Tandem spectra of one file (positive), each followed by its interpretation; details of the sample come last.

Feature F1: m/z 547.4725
* 67.054 -> 6 (C5H7+)
* 69.070 -> 11 (C5H9+)
* 79.054 -> 11 (C6H7+)
* 81.070 -> 29 (C6H9+)
* 83.085 -> 20 (C6H11+)
* 93.070 -> 18 (C7H9+)
* 95.085 -> 28 (C7H11+)
* 97.101 -> 13 (C7H13+)
* 107.085 -> 12 (C8H11+)
* 109.101 -> 11 (C8H13+)
* 111.117 -> 4 (C8H15+)
* 121.101 -> 23 (C9H13+)
* 123.117 -> 7 (C9H15+)
* 135.117 -> 15 (C10H15+)
* 137.133 -> 4 (C10H17+)
* 149.132 -> 5 (C11H17+)
* 237.222 -> 5
* 547.471 -> 100 (C35H63O4+ precursor)
Annotation: The ion is C35H63O4+. Class: Glycerolipids. Elutes at 17.9 min.

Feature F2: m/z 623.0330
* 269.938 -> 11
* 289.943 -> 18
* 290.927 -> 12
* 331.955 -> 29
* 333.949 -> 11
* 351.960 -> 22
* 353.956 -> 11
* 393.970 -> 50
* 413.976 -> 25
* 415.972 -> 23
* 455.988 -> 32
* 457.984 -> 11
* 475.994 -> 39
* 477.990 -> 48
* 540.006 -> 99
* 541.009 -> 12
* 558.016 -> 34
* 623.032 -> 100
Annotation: Not annotated. Elutes at 17.9 min.

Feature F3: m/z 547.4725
* 67.054 -> 7 (C5H7+)
* 69.069 -> 11 (C5H9+)
* 79.054 -> 11 (C6H7+)
* 81.070 -> 24 (C6H9+)
* 83.085 -> 19 (C6H11+)
* 93.070 -> 15 (C7H9+)
* 95.085 -> 30 (C7H11+)
* 97.101 -> 13 (C7H13+)
* 107.086 -> 11 (C8H11+)
* 109.101 -> 12 (C8H13+)
* 111.117 -> 5 (C8H15+)
* 121.101 -> 22 (C9H13+)
* 123.117 -> 5 (C9H15+)
* 135.117 -> 16 (C10H15+)
* 149.133 -> 5 (C11H17+)
* 237.222 -> 5 (C16H29O+)
* 545.326 -> 3
* 547.471 -> 100 (C35H63O4+ precursor)
Annotation: The ion is C35H63O4+. Class: Glycerolipids. Elutes at 17.9 min.

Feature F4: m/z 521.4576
* 69.070 -> 4 (C5H9+)
* 71.085 -> 3 (C5H11+)
* 79.055 -> 4 (C6H7+)
* 81.070 -> 11 (C6H9+)
* 83.086 -> 8 (C6H11+)
* 85.101 -> 6 (C6H13+)
* 93.070 -> 5 (C7H9+)
* 95.086 -> 19 (C7H11+)
* 97.102 -> 6 (C7H13+)
* 107.085 -> 4 (C8H11+)
* 109.102 -> 10 (C8H13+)
* 121.101 -> 9 (C9H13+)
* 123.117 -> 3 (C9H15+)
* 135.117 -> 5 (C10H15+)
* 197.081 -> 15 (C10H13O4+)
* 211.205 -> 3 (C14H27O+)
* 237.220 -> 2
* 521.455 -> 100 (C33H61O4+ precursor)
Annotation: The ion is C33H61O4+. Class: Glycerolipids. Elutes at 17.9 min.

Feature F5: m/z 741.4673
* 81.070 -> 4
* 83.085 -> 2
* 95.085 -> 4
* 97.101 -> 4 (C7H13+)
* 121.101 -> 3
* 176.994 -> 4
* 195.003 -> 100 (C3H9NaO6P+)
* 196.006 -> 3
* 237.222 -> 4 (C16H29O+)
* 741.467 -> 49 (C38H71NaO10P+ precursor)
Annotation: Ion C38H71NaO10P+, likely [M+Na]+ of C38H71O10P; structure open. Class: Glycerophospholipids. Elutes at 17.9 min.

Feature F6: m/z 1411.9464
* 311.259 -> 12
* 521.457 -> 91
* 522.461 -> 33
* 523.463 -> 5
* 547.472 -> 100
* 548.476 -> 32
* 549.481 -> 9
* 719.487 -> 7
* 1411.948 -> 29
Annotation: Unknown. Elutes at 17.9 min.

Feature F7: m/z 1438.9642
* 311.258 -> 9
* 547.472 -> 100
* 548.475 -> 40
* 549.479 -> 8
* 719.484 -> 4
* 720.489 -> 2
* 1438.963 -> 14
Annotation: Not annotated. Elutes at 17.9 min.

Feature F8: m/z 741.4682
* 81.070 -> 4
* 83.085 -> 3
* 95.085 -> 3
* 109.100 -> 3
* 121.102 -> 5 (C9H13+)
* 135.117 -> 5 (C10H15+)
* 176.994 -> 5
* 195.003 -> 100 (C3H9NaO6P+)
* 196.008 -> 3
* 547.470 -> 4
* 741.467 -> 52 (C38H71NaO10P+ precursor)
Annotation: Ion C38H71NaO10P+, likely [M+Na]+ of C38H71O10P; structure open. Elutes at 18.0 min.

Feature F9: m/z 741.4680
* 83.085 -> 3
* 95.086 -> 3
* 97.101 -> 2
* 121.101 -> 5 (C9H13+)
* 135.116 -> 4 (C10H15+)
* 176.993 -> 4
* 195.003 -> 100 (C3H9NaO6P+)
* 196.007 -> 4
* 237.220 -> 4
* 547.473 -> 5 (C35H63O4+)
* 741.466 -> 51 (C38H71NaO10P+ precursor)
Annotation: Ion C38H71NaO10P+, likely [M+Na]+ of C38H71O10P; structure open. Class: Glycerophospholipids. Elutes at 18.0 min.

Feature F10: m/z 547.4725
* 67.054 -> 6 (C5H7+)
* 69.070 -> 9 (C5H9+)
* 79.054 -> 10 (C6H7+)
* 81.070 -> 26 (C6H9+)
* 83.085 -> 17 (C6H11+)
* 93.070 -> 17 (C7H9+)
* 95.086 -> 26 (C7H11+)
* 97.101 -> 14 (C7H13+)
* 107.086 -> 11 (C8H11+)
* 109.101 -> 11 (C8H13+)
* 111.117 -> 5 (C8H15+)
* 121.101 -> 21 (C9H13+)
* 123.117 -> 5 (C9H15+)
* 135.117 -> 15 (C10H15+)
* 137.132 -> 4 (C10H17+)
* 149.132 -> 5 (C11H17+)
* 237.222 -> 6 (C16H29O+)
* 547.471 -> 100 (C35H63O4+ precursor)
Annotation: The ion is C35H63O4+. Elutes at 18.1 min.

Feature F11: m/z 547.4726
* 67.054 -> 8 (C5H7+)
* 69.070 -> 11 (C5H9+)
* 79.054 -> 11 (C6H7+)
* 81.070 -> 28 (C6H9+)
* 83.086 -> 20 (C6H11+)
* 93.070 -> 16 (C7H9+)
* 95.086 -> 32 (C7H11+)
* 97.101 -> 15 (C7H13+)
* 107.086 -> 12 (C8H11+)
* 109.101 -> 12 (C8H13+)
* 111.117 -> 4 (C8H15+)
* 121.101 -> 22 (C9H13+)
* 123.117 -> 4 (C9H15+)
* 135.117 -> 17 (C10H15+)
* 137.133 -> 3 (C10H17+)
* 149.133 -> 6 (C11H17+)
* 237.223 -> 5
* 547.471 -> 100 (C35H63O4+ precursor)
Annotation: The ion is C35H63O4+. Elutes at 18.1 min.

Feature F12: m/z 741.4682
* 83.085 -> 2
* 95.086 -> 4 (C7H11+)
* 97.101 -> 4 (C7H13+)
* 121.101 -> 4
* 123.117 -> 2
* 135.118 -> 3
* 176.993 -> 4 (C3H7NaO5P+)
* 195.003 -> 100 (C3H9NaO6P+)
* 196.007 -> 3
* 237.222 -> 4
* 547.470 -> 4
* 741.466 -> 54 (C38H71NaO10P+ precursor)
Annotation: Ion C38H71NaO10P+, likely [M+Na]+ of C38H71O10P; structure open. Class: Glycerophospholipids. Elutes at 18.2 min.

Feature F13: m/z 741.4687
* 83.085 -> 3
* 95.086 -> 4 (C7H11+)
* 109.101 -> 3
* 121.101 -> 3
* 135.117 -> 4
* 176.993 -> 4 (C3H7NaO5P+)
* 195.003 -> 100 (C3H9NaO6P+)
* 196.007 -> 4
* 237.222 -> 4 (C16H29O+)
* 547.474 -> 6 (C35H63O4+)
* 741.467 -> 58 (C38H71NaO10P+ precursor)
Annotation: Ion C38H71NaO10P+, likely [M+Na]+ of C38H71O10P; structure open. Class: Glycerophospholipids. Elutes at 18.2 min.

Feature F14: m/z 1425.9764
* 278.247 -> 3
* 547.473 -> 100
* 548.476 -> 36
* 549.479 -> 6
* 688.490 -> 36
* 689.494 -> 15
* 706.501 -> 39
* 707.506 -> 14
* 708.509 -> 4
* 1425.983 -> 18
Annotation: Unassigned. Elutes at 18.3 min.

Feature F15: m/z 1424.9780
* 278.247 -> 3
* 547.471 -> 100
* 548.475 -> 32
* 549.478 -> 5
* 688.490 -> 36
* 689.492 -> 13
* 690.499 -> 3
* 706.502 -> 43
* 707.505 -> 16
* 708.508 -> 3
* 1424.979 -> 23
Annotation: No annotation. Elutes at 18.3 min.

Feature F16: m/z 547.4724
* 67.054 -> 5 (C5H7+)
* 69.070 -> 9 (C5H9+)
* 79.054 -> 8 (C6H7+)
* 81.070 -> 23 (C6H9+)
* 83.086 -> 16 (C6H11+)
* 93.070 -> 14 (C7H9+)
* 95.086 -> 25 (C7H11+)
* 97.102 -> 12 (C7H13+)
* 107.086 -> 9 (C8H11+)
* 109.101 -> 10 (C8H13+)
* 111.118 -> 4 (C8H15+)
* 121.101 -> 20 (C9H13+)
* 123.117 -> 5 (C9H15+)
* 135.117 -> 13 (C10H15+)
* 137.133 -> 3 (C10H17+)
* 149.133 -> 5 (C11H17+)
* 237.222 -> 4 (C16H29O+)
* 547.471 -> 100 (C35H63O4+ precursor)
Annotation: The ion is C35H63O4+. Class: Glycerolipids. Elutes at 18.3 min.

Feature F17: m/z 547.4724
* 67.054 -> 6 (C5H7+)
* 69.070 -> 9 (C5H9+)
* 79.054 -> 10 (C6H7+)
* 81.070 -> 29 (C6H9+)
* 83.086 -> 18 (C6H11+)
* 93.070 -> 16 (C7H9+)
* 95.086 -> 25 (C7H11+)
* 97.101 -> 12 (C7H13+)
* 107.086 -> 10 (C8H11+)
* 109.101 -> 10 (C8H13+)
* 111.080 -> 3 (C7H11O+)
* 111.117 -> 4 (C8H15+)
* 121.101 -> 20 (C9H13+)
* 123.117 -> 5 (C9H15+)
* 135.117 -> 13 (C10H15+)
* 149.133 -> 5 (C11H17+)
* 237.222 -> 5 (C16H29O+)
* 547.471 -> 100 (C35H63O4+ precursor)
Annotation: The ion is C35H63O4+. Elutes at 18.4 min.

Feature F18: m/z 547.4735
* 67.054 -> 7 (C5H7+)
* 69.070 -> 11 (C5H9+)
* 79.054 -> 11 (C6H7+)
* 81.070 -> 30 (C6H9+)
* 83.086 -> 25 (C6H11+)
* 93.070 -> 18 (C7H9+)
* 95.086 -> 31 (C7H11+)
* 97.102 -> 13 (C7H13+)
* 107.086 -> 11 (C8H11+)
* 109.102 -> 12 (C8H13+)
* 111.117 -> 5 (C8H15+)
* 121.101 -> 23 (C9H13+)
* 123.117 -> 7 (C9H15+)
* 135.117 -> 16 (C10H15+)
* 137.133 -> 4 (C10H17+)
* 149.133 -> 6 (C11H17+)
* 237.221 -> 6 (C16H29O+)
* 547.472 -> 100 (C35H63O4+ precursor)
Annotation: The ion is C35H63O4+. Class: Glycerolipids. Elutes at 18.4 min.

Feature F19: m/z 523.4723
* 71.085 -> 7 (C5H11+)
* 81.070 -> 12 (C6H9+)
* 83.085 -> 5 (C6H11+)
* 85.101 -> 10 (C6H13+)
* 95.086 -> 21 (C7H11+)
* 109.102 -> 12 (C8H13+)
* 523.472 -> 100 (C33H63O4+ precursor)
Annotation: The ion is C33H63O4+. Class: Glycerolipids. Elutes at 18.4 min.

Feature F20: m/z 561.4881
* 69.070 -> 6 (C5H9+)
* 81.070 -> 16 (C6H9+)
* 83.085 -> 10 (C6H11+)
* 93.070 -> 12 (C7H9+)
* 95.085 -> 20 (C7H11+)
* 97.102 -> 10 (C7H13+)
* 109.101 -> 11 (C8H13+)
* 121.101 -> 18 (C9H13+)
* 123.116 -> 5 (C9H15+)
* 135.117 -> 9 (C10H15+)
* 561.487 -> 100 (C36H65O4+ precursor)
Annotation: The ion is C36H65O4+. Elutes at 18.4 min.

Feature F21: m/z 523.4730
* 71.085 -> 10 (C5H11+)
* 81.069 -> 10 (C6H9+)
* 83.085 -> 4 (C6H11+)
* 85.101 -> 10 (C6H13+)
* 95.086 -> 16 (C7H11+)
* 97.101 -> 3 (C7H13+)
* 109.102 -> 8 (C8H13+)
* 523.471 -> 100 (C33H63O4+ precursor)
Annotation: The ion is C33H63O4+. Elutes at 18.5 min.

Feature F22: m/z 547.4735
* 67.054 -> 9 (C5H7+)
* 69.069 -> 6 (C5H9+)
* 79.054 -> 7 (C6H7+)
* 81.070 -> 25 (C6H9+)
* 83.086 -> 24 (C6H11+)
* 85.101 -> 8 (C6H13+)
* 93.070 -> 16 (C7H9+)
* 95.086 -> 42 (C7H11+)
* 97.101 -> 15 (C7H13+)
* 107.086 -> 12 (C8H11+)
* 109.102 -> 15 (C8H13+)
* 111.117 -> 6 (C8H15+)
* 121.101 -> 24 (C9H13+)
* 123.117 -> 8 (C9H15+)
* 135.117 -> 13 (C10H15+)
* 547.471 -> 100 (C35H63O4+ precursor)
Annotation: The ion is C35H63O4+. Class: Glycerolipids. Elutes at 18.5 min.

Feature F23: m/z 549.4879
* 67.054 -> 6 (C5H7+)
* 69.070 -> 7 (C5H9+)
* 71.086 -> 6 (C5H11+)
* 79.054 -> 9 (C6H7+)
* 81.070 -> 25 (C6H9+)
* 83.086 -> 21 (C6H11+)
* 85.101 -> 9 (C6H13+)
* 93.070 -> 12 (C7H9+)
* 95.086 -> 35 (C7H11+)
* 97.101 -> 16 (C7H13+)
* 107.085 -> 7 (C8H11+)
* 109.101 -> 12 (C8H13+)
* 111.117 -> 4 (C8H15+)
* 121.101 -> 14 (C9H13+)
* 123.117 -> 6 (C9H15+)
* 135.117 -> 12 (C10H15+)
* 547.471 -> 16
* 549.487 -> 100 (C35H65O4+ precursor)
Annotation: The ion is C35H65O4+. Elutes at 18.5 min.

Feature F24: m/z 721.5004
* 81.070 -> 13 (C6H9+)
* 83.085 -> 12 (C6H11+)
* 85.101 -> 6 (C6H13+)
* 95.086 -> 19 (C7H11+)
* 97.101 -> 11 (C7H13+)
* 109.101 -> 13 (C8H13+)
* 111.117 -> 7 (C8H15+)
* 121.101 -> 10 (C9H13+)
* 123.117 -> 8 (C9H15+)
* 135.117 -> 9 (C10H15+)
* 137.133 -> 6 (C10H17+)
* 237.222 -> 9 (C16H29O+)
* 311.258 -> 12 (C19H35O3+)
* 313.274 -> 6 (C19H37O3+)
* 547.471 -> 17 (C35H63O4+)
* 548.474 -> 8
* 549.487 -> 100 (C35H65O4+)
* 550.491 -> 35
Annotation: Ion C38H74O10P+, likely [M+H]+ of C38H73O10P; structure open. Elutes at 18.5 min.

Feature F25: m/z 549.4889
* 67.054 -> 7 (C5H7+)
* 69.070 -> 8 (C5H9+)
* 71.085 -> 6 (C5H11+)
* 79.054 -> 5 (C6H7+)
* 81.070 -> 25 (C6H9+)
* 83.086 -> 15 (C6H11+)
* 85.101 -> 11 (C6H13+)
* 93.070 -> 11 (C7H9+)
* 95.085 -> 32 (C7H11+)
* 97.101 -> 10 (C7H13+)
* 107.086 -> 8 (C8H11+)
* 109.101 -> 14 (C8H13+)
* 121.101 -> 11 (C9H13+)
* 123.117 -> 5 (C9H15+)
* 135.117 -> 11 (C10H15+)
* 149.132 -> 3 (C11H17+)
* 547.471 -> 6
* 549.487 -> 100 (C35H65O4+ precursor)
Annotation: The ion is C35H65O4+. Class: Glycerolipids. Elutes at 18.5 min.

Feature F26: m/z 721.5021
* 81.070 -> 14 (C6H9+)
* 83.086 -> 11 (C6H11+)
* 85.101 -> 7 (C6H13+)
* 95.085 -> 19 (C7H11+)
* 97.101 -> 10 (C7H13+)
* 109.101 -> 13 (C8H13+)
* 111.117 -> 5 (C8H15+)
* 121.101 -> 9 (C9H13+)
* 123.117 -> 8 (C9H15+)
* 135.117 -> 8 (C10H15+)
* 137.133 -> 7 (C10H17+)
* 237.221 -> 9 (C16H29O+)
* 311.259 -> 11 (C19H35O3+)
* 313.273 -> 6 (C19H37O3+)
* 547.471 -> 8 (C35H63O4+)
* 549.486 -> 100 (C35H65O4+)
* 550.490 -> 35
* 551.494 -> 7
Annotation: Ion C38H74O10P+, likely [M+H]+ of C38H73O10P; structure open. Elutes at 18.5 min.

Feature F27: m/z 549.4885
* 67.054 -> 5 (C5H7+)
* 69.069 -> 7 (C5H9+)
* 71.085 -> 6 (C5H11+)
* 79.054 -> 5 (C6H7+)
* 81.070 -> 22 (C6H9+)
* 83.086 -> 16 (C6H11+)
* 85.101 -> 10 (C6H13+)
* 93.070 -> 10 (C7H9+)
* 95.086 -> 31 (C7H11+)
* 97.101 -> 11 (C7H13+)
* 107.086 -> 6 (C8H11+)
* 109.101 -> 14 (C8H13+)
* 111.117 -> 3 (C8H15+)
* 121.101 -> 10 (C9H13+)
* 123.117 -> 6 (C9H15+)
* 135.117 -> 8 (C10H15+)
* 547.471 -> 3
* 549.487 -> 100 (C35H65O4+ precursor)
Annotation: The ion is C35H65O4+. Class: Glycerolipids. Elutes at 18.5 min.

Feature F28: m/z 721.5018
* 81.070 -> 11 (C6H9+)
* 83.086 -> 9 (C6H11+)
* 85.101 -> 8 (C6H13+)
* 95.085 -> 18 (C7H11+)
* 97.101 -> 9 (C7H13+)
* 109.101 -> 10 (C8H13+)
* 111.117 -> 4 (C8H15+)
* 121.101 -> 9 (C9H13+)
* 123.117 -> 7 (C9H15+)
* 135.117 -> 8 (C10H15+)
* 137.133 -> 5 (C10H17+)
* 237.222 -> 8 (C16H29O+)
* 239.237 -> 5 (C16H31O+)
* 311.259 -> 10 (C19H35O3+)
* 313.273 -> 6 (C19H37O3+)
* 549.487 -> 100 (C35H65O4+)
* 550.491 -> 33
* 551.494 -> 6
Annotation: Ion C38H74O10P+, likely [M+H]+ of C38H73O10P; structure open. Class: Glycerophospholipids. Elutes at 18.5 min.

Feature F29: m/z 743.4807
* 81.069 -> 4 (C6H9+)
* 95.086 -> 7 (C7H11+)
* 195.003 -> 100 (C3H9NaO6P+)
* 743.480 -> 46 (C38H73NaO10P+ precursor)
Annotation: Ion formula probably C38H73NaO10P+. Elutes at 18.5 min.

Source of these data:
Organism or sample type: Pseudoalteromonas
MS platform: impact II
Preparation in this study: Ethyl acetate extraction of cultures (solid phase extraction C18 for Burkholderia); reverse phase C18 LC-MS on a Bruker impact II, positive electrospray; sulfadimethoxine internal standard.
Extract: dried (lyophilized) material
Material: bacterial culture from coral isolate
Repository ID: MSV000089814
